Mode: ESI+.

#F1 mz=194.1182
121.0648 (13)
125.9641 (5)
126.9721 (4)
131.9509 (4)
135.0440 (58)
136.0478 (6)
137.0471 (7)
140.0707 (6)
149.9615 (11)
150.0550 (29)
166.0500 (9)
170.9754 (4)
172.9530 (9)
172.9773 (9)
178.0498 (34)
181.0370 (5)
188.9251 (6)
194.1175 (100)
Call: Composition C11H16NO2+; not identified further. (p = 0.98). RT = 0.5 min.
Fragment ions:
  m/z 121.0648 C8H9O+ (C3H7NO lost)
  m/z 135.0440 C8H7O2+ (C3H9N lost)
  m/z 140.0707 C7H10NO2+ (C4H6 lost)
  m/z 150.0550 C8H8NO2+ (C3H8 lost)
  m/z 194.1175 C11H16NO2+ (precursor)

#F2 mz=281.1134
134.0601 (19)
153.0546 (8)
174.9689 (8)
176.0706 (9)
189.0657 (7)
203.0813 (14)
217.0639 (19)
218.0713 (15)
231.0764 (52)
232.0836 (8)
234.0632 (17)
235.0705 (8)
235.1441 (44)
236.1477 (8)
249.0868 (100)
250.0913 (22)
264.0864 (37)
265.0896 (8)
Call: Composition C13H17N2O5+; not identified further. (p = 0.92). RT = 0.5 min.
Fragment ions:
  m/z 134.0601 C8H8NO+
  m/z 153.0546 C8H9O3+
  m/z 176.0706 C10H10NO2+
  m/z 189.0657 C10H9N2O2+ (C3H8O3 lost)
  m/z 203.0813 C11H11N2O2+ (C2H6O3 lost)
  m/z 231.0764 C12H11N2O3+ (CH6O2 lost)
  m/z 234.0632 C11H10N2O4+•
  m/z 235.0705 C11H11N2O4+ (C2H6O lost)
  m/z 249.0868 C12H13N2O4+ (CH4O lost)
  m/z 264.0864 C13H14NO5+ (NH3 lost)

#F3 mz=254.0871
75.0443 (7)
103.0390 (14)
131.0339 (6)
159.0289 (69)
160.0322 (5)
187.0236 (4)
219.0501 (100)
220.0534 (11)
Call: C8H16NO8+; most likely C8H12O8 as [M+NH4]+. No structure assigned. (p = 0.99). RT = 0.6 min.
Candidates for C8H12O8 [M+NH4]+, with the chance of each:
  COC(=O)C(O)C(O)(C(=O)OC)C(=O)OC (in silico), p=0.13
  COC(=O)C(O)C(O)(CC(=O)O)C(=O)OC, p=0.09
  none of these, p=0.78
Fragment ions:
  m/z 75.0443 C3H7O2+
  m/z 103.0390 C4H7O3+
  m/z 131.0339 C5H7O4+
  m/z 159.0289 C6H7O5+ (C2H9NO3 lost)
  m/z 187.0236 C7H7O6+ (CH9NO2 lost)
  m/z 219.0501 C8H11O7+ (H2O + NH3 lost)

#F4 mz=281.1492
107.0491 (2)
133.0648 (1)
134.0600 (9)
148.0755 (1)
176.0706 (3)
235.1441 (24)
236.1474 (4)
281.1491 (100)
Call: Tentative composition C14H21N2O4+. (p = 0.90). RT = 0.7 min.
Candidates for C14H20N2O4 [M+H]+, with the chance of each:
  CCC(C)C(N=Cc1c(CO)cnc(C)c1O)C(=O)O, p=0.17
  Val-Tyr, CC(C)C(N)C(=O)NC(Cc1ccc(O)cc1)C(=O)O, p=0.03
  none of these, p=0.80
Fragment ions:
  m/z 107.0491 C7H7O+
  m/z 133.0648 C9H9O+
  m/z 134.0600 C8H8NO+
  m/z 148.0755 C9H10NO+
  m/z 176.0706 C10H10NO2+
  m/z 235.1441 C13H19N2O2+ (CH2O2 lost)
  m/z 281.1491 C14H21N2O4+ (precursor)

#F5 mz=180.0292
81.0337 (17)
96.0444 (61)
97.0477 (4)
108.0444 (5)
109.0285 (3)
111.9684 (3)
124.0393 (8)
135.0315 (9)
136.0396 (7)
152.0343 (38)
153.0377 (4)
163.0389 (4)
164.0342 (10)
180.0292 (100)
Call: Composition C8H6NO4+; not identified further. (p = 0.98). RT = 0.7 min.
Candidates, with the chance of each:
  7-hydroxy-4H-1,4-benzoxazine-2,3-dione, O=c1[nH]c2ccc(O)cc2oc1=O as [M+H]+, p=0.09
  TRIBOA, O=C1C(O)Oc2cc(O)ccc2N1O as [M+H-H2O]+, p=0.06
  none of these, p=0.85
Fragment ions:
  m/z 81.0337 C5H5O+ (C3HNO3 lost)
  m/z 96.0444 C5H6NO+ (C3O3 lost)
  m/z 108.0444 C6H6NO+ (C2O3 lost)
  m/z 109.0285 C6H5O2+ (C2HNO2 lost)
  m/z 124.0393 C6H6NO2+ (C2O2 lost)
  m/z 135.0315 C7H5NO2+•
  m/z 136.0396 C7H6NO2+ (CO2 lost)
  m/z 152.0343 C7H6NO3+ (CO lost)
  m/z 180.0292 C8H6NO4+ (precursor)

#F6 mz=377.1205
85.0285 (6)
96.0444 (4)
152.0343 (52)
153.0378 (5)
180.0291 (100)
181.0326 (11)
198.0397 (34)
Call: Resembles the [M+NH4]+ spectrum of HMBOA + O-Hex (COc1ccc2c(c1)OC(OC1OC(CO)C(O)C(O)C1O)C(=O)N2, m/z 375.1398); the precursor differs by +O -CH2. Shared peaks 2, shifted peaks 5. Ion C14H21N2O10+, neutral C14H17NO10. Treat the relationship as a lead only. RT = 0.8 min.
Fragment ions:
  m/z 85.0285 C4H5O2+
  m/z 152.0343 C7H6NO3+
  m/z 180.0291 C8H6NO4+
  m/z 198.0397 C8H8NO5+

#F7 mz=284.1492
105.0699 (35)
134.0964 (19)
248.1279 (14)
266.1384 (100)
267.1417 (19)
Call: C14H22NO5+; most likely C14H21NO5 as [M+H]+. No structure assigned. (p = 1.00). RT = 0.8 min.
Candidates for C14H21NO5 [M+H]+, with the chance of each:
  3,4,5,6-tetrahydroxy-2-(2-phenylethylamino)hexanal, O=CC(NCCc1ccccc1)C(O)C(O)C(O)CO, p=0.14
  OCC1OC(O)(CNCCc2ccccc2)C(O)C1O (in silico), p=0.05
  OC1COC(O)(CNCCc2ccccc2)C(O)C1O (in silico), p=0.05
  OCC1(O)OC(CNCCc2ccccc2)C(O)C1O, p=0.03
  none of these, p=0.73
Fragment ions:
  m/z 105.0699 C8H9+
  m/z 134.0964 C9H12N+
  m/z 248.1279 C14H18NO3+ (2 H2O lost)
  m/z 266.1384 C14H20NO4+ (H2O lost)

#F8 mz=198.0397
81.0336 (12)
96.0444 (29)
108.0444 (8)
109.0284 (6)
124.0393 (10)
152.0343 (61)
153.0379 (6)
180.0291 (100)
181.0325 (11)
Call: Composition C8H8NO5+; not identified further. (p = 1.00). RT = 0.8 min.
Fragment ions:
  m/z 81.0336 C5H5O+
  m/z 96.0444 C5H6NO+
  m/z 108.0444 C6H6NO+ (C2H2O4 lost)
  m/z 109.0284 C6H5O2+ (C2H3NO3 lost)
  m/z 124.0393 C6H6NO2+ (C2H2O3 lost)
  m/z 152.0343 C7H6NO3+ (CH2O2 lost)
  m/z 180.0291 C8H6NO4+ (H2O lost)

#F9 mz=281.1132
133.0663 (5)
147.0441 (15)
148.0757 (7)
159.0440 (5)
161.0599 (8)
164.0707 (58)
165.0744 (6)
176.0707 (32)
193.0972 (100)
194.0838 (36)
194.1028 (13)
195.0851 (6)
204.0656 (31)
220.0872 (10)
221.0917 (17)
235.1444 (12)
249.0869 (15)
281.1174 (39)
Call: Tentative composition C13H17N2O5+. (p = 0.61). RT = 0.8 min.
Fragment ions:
  m/z 147.0441 C9H7O2+
  m/z 148.0757 C9H10NO+
  m/z 159.0440 C10H7O2+
  m/z 161.0599 C10H9O2+
  m/z 164.0707 C9H10NO2+
  m/z 176.0707 C10H10NO2+
  m/z 193.0972 C10H13N2O2+ (C3H4O3 lost)
  m/z 204.0656 C11H10NO3+ (C2H7NO2 lost)
  m/z 221.0917 C11H13N2O3+ (C2H4O2 lost)
  m/z 249.0869 C12H13N2O4+ (CH4O lost)

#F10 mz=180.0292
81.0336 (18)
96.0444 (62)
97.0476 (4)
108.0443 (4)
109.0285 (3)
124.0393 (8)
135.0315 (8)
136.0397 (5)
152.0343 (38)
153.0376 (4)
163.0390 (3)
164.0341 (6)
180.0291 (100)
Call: Composition C8H6NO4+; not identified further. (p = 0.99). RT = 0.8 min.
Candidates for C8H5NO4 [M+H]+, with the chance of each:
  7-hydroxy-4H-1,4-benzoxazine-2,3-dione, O=c1[nH]c2ccc(O)cc2oc1=O, p=0.28
  none of these, p=0.72
Fragment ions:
  m/z 81.0336 C5H5O+ (C3HNO3 lost)
  m/z 96.0444 C5H6NO+ (C3O3 lost)
  m/z 108.0443 C6H6NO+ (C2O3 lost)
  m/z 109.0285 C6H5O2+ (C2HNO2 lost)
  m/z 124.0393 C6H6NO2+ (C2O2 lost)
  m/z 135.0315 C7H5NO2+•
  m/z 136.0397 C7H6NO2+ (CO2 lost)
  m/z 152.0343 C7H6NO3+ (CO lost)
  m/z 180.0291 C8H6NO4+ (precursor)

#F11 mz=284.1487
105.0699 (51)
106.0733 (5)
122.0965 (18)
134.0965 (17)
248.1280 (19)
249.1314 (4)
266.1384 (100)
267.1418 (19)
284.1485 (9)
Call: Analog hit: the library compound | OCC(O)C(O)C(O)C(CO)NCCc1ccccc1 | [M+H]+ | delta -2.0157 | -H2. (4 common, 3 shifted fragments) Likely C14H21NO5, observed as [M+H]+. Suggests two fewer hydrogens (one more ring or double bond). The scaffold is a hypothesis. RT = 0.9 min.
Fragment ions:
  m/z 105.0699 C8H9+
  m/z 122.0965 C8H12N+
  m/z 134.0965 C9H12N+
  m/z 248.1280 C14H18NO3+ (2 H2O lost)
  m/z 266.1384 C14H20NO4+ (H2O lost)
  m/z 284.1485 C14H22NO5+ (precursor)

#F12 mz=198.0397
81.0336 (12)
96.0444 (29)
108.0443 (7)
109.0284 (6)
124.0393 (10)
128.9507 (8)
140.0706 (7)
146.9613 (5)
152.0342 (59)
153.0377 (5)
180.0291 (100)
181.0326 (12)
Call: Composition C8H8NO5+; not identified further. (p = 1.00). RT = 0.9 min.
Fragment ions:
  m/z 81.0336 C5H5O+
  m/z 96.0444 C5H6NO+
  m/z 108.0443 C6H6NO+ (C2H2O4 lost)
  m/z 109.0284 C6H5O2+ (C2H3NO3 lost)
  m/z 124.0393 C6H6NO2+ (C2H2O3 lost)
  m/z 152.0342 C7H6NO3+ (CH2O2 lost)
  m/z 180.0291 C8H6NO4+ (H2O lost)

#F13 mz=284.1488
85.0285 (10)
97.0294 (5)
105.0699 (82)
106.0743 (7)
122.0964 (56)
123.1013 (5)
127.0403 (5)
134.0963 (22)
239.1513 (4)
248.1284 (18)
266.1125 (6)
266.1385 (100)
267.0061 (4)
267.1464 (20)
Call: C14H22NO5+; most likely C14H21NO5 as [M+H]+. No structure assigned. (p = 0.99). RT = 1.0 min.
Candidates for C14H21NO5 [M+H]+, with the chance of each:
  OCC1OC(NCCc2ccccc2)C(O)C(O)C1O (in silico), p=0.16
  none of these, p=0.84
Fragment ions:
  m/z 85.0285 C4H5O2+
  m/z 97.0294 C5H5O2+
  m/z 105.0699 C8H9+
  m/z 122.0964 C8H12N+
  m/z 134.0963 C9H12N+
  m/z 248.1284 C14H18NO3+ (2 H2O lost)
  m/z 266.1385 C14H20NO4+ (H2O lost)
  m/z 267.1464 C14H21NO4+•

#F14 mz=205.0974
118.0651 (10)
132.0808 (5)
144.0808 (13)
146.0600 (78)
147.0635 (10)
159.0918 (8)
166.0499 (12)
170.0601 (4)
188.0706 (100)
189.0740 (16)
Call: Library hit: Tryptophan; C11H12N2O2; [M+H]+; NC(Cc1c[nH]c2ccccc12)C(=O)O. Ambiguous: O=C(O)CNCc1c[nH]c2ccccc12 fits too. RT = 1.0 min.
Fragment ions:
  m/z 118.0651 C8H8N+ (C3H5NO2 lost)
  m/z 132.0808 C9H10N+ (C2H3NO2 lost)
  m/z 144.0808 C10H10N+ (CH3NO2 lost)
  m/z 146.0600 C9H8NO+ (C2H5NO lost)
  m/z 159.0918 C10H11N2+ (CH2O2 lost)
  m/z 170.0601 C11H8NO+ (H2O + NH3 lost)
  m/z 188.0706 C11H10NO2+ (NH3 lost)

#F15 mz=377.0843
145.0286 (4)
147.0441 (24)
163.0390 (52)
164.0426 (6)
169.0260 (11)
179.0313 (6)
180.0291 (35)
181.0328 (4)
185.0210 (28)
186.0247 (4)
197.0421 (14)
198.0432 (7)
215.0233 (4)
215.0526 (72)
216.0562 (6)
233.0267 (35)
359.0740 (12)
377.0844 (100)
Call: Level 3: C16H18O9 | [M+Na]+ | Chlorogenic Acid or isomer | O=C(C=Cc1ccc(O)c(O)c1)OC1CC(O)(C(=O)O)CC(O)C1O The spectrum does not separate it from Cryptochlorogenic acid (O=C(C=Cc1ccc(O)c(O)c1)OC1C(O)CC(O)(C(=O)O)CC1O). Compound class: Organic oxygen compounds / Organooxygen compounds. RT = 1.0 min.
Fragment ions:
  m/z 163.0390 C9H7O3+
  m/z 179.0313 C7H8NaO4+
  m/z 185.0210 C9H6NaO3+
  m/z 197.0421 C7H10NaO5+
  m/z 215.0526 C7H12NaO6+
  m/z 359.0740 C16H16NaO8+ (H2O lost)
  m/z 377.0844 C16H18NaO9+ (precursor)

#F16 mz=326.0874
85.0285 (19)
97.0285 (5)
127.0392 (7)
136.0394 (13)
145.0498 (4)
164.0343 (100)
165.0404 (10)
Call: C14H16NO8+; most likely C14H15NO8 as [M+H]+. No structure assigned. (p = 0.94). RT = 1.2 min.
Candidates, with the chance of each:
  DIBOA + O-Hex, O=C1C(OC2OC(CO)C(O)C(O)C2O)Oc2ccccc2N1O as [M+H-H2O]+, p=0.06
  O=C1Nc2c(OC3OC(CO)C(O)C(O)C3O)cccc2C1=O as [M+H]+ (in silico), p=0.04
  O=C1Nc2ccc(OC3OC(CO)C(O)C(O)C3O)cc2C1=O as [M+H]+ (in silico), p=0.03
  none of these, p=0.87
Fragment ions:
  m/z 85.0285 C4H5O2+
  m/z 97.0285 C5H5O2+
  m/z 127.0392 C6H7O3+
  m/z 136.0394 C7H6NO2+
  m/z 145.0498 C6H9O4+
  m/z 164.0343 C8H6NO3+

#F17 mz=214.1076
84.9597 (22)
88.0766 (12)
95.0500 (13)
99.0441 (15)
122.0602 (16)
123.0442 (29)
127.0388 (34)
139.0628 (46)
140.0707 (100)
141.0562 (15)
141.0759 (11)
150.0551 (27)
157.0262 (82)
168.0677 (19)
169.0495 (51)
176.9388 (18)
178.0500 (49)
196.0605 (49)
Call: Composition C10H16NO4+; not identified further. (p = 0.90). RT = 1.3 min.
Fragment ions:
  m/z 88.0766 C4H10NO+
  m/z 95.0500 C6H7O+
  m/z 99.0441 C5H7O2+
  m/z 122.0602 C7H8NO+ (C3H8O3 lost)
  m/z 123.0442 C7H7O2+ (C3H9NO2 lost)
  m/z 127.0388 C6H7O3+ (C4H9NO lost)
  m/z 139.0628 C7H9NO2+•
  m/z 140.0707 C7H10NO2+ (C3H6O2 lost)
  m/z 150.0551 C8H8NO2+ (C2H8O2 lost)
  m/z 169.0495 C8H9O4+ (C2H7N lost)

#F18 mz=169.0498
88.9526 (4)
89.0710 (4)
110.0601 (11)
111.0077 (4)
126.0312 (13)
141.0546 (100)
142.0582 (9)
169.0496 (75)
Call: C8H9O4+; most likely C8H8O4 as [M+H]+. No structure assigned. (p = 0.99). RT = 1.3 min.
Candidates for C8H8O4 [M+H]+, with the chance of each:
  2,6-Dimethoxyquinone, COC1=CC(=O)C=C(OC)C1=O, p=0.30
  2,5-Dimethoxy-1,4-benzoquinone, COC1=CC(=O)C(OC)=CC1=O, p=0.17
  4,5-dimethoxycyclohexa-3,5-diene-1,2-dione, COC1=CC(=O)C(=O)C=C1OC, p=0.16
  3,5-dimethoxycyclohexa-3,5-diene-1,2-dione, COC1=CC(=O)C(=O)C(OC)=C1, p=0.08
  2,3-Dimethoxy-1,4-benzoquinone, COC1=C(OC)C(=O)C=CC1=O, p=0.07
  none of these, p=0.22
Fragment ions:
  m/z 111.0077 C5H3O3+ (C3H6O lost)
  m/z 126.0312 C6H6O3+•
  m/z 141.0546 C7H9O3+ (CO lost)
  m/z 169.0496 C8H9O4+ (precursor)

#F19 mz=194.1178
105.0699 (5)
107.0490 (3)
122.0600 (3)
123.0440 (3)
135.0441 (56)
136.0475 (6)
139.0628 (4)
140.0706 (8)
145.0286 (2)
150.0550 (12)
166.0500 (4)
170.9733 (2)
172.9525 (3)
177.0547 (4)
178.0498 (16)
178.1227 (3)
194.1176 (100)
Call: Composition C11H16NO2+; not identified further. (p = 0.98). RT = 1.3 min.
Fragment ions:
  m/z 105.0699 C8H9+ (C3H7NO2 lost)
  m/z 107.0490 C7H7O+ (C4H9NO lost)
  m/z 122.0600 C7H8NO+ (C4H8O lost)
  m/z 123.0440 C7H7O2+ (C4H9N lost)
  m/z 135.0441 C8H7O2+ (C3H9N lost)
  m/z 140.0706 C7H10NO2+ (C4H6 lost)
  m/z 150.0550 C8H8NO2+ (C3H8 lost)
  m/z 194.1176 C11H16NO2+ (precursor)

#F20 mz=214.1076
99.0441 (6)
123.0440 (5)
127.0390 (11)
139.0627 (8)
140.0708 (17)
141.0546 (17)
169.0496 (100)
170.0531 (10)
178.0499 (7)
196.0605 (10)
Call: Composition C10H16NO4+; not identified further. (p = 1.00). RT = 1.4 min.
Candidates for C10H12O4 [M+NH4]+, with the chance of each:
  Maltyl isobutyrate, Cc1occc(=O)c1OC(=O)C(C)C, p=0.22
  none of these, p=0.78
Fragment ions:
  m/z 99.0441 C5H7O2+
  m/z 123.0440 C7H7O2+ (C3H9NO2 lost)
  m/z 127.0390 C6H7O3+ (C4H9NO lost)
  m/z 141.0546 C7H9O3+ (C3H7NO lost)
  m/z 169.0496 C8H9O4+ (C2H7N lost)

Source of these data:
Organism or sample type: Zea mays with Bacillus subtilis
Acquired on: Q-Exactive
Study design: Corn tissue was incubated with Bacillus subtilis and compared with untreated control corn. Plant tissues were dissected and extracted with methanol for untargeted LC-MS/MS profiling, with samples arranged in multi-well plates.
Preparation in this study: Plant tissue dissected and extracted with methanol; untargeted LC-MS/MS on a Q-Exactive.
Extract: methanol
Treatment: Bacillus subtilis inoculation
Material: corn plant tissue
Data set: Corn-Bacillus Interaction V
Accession: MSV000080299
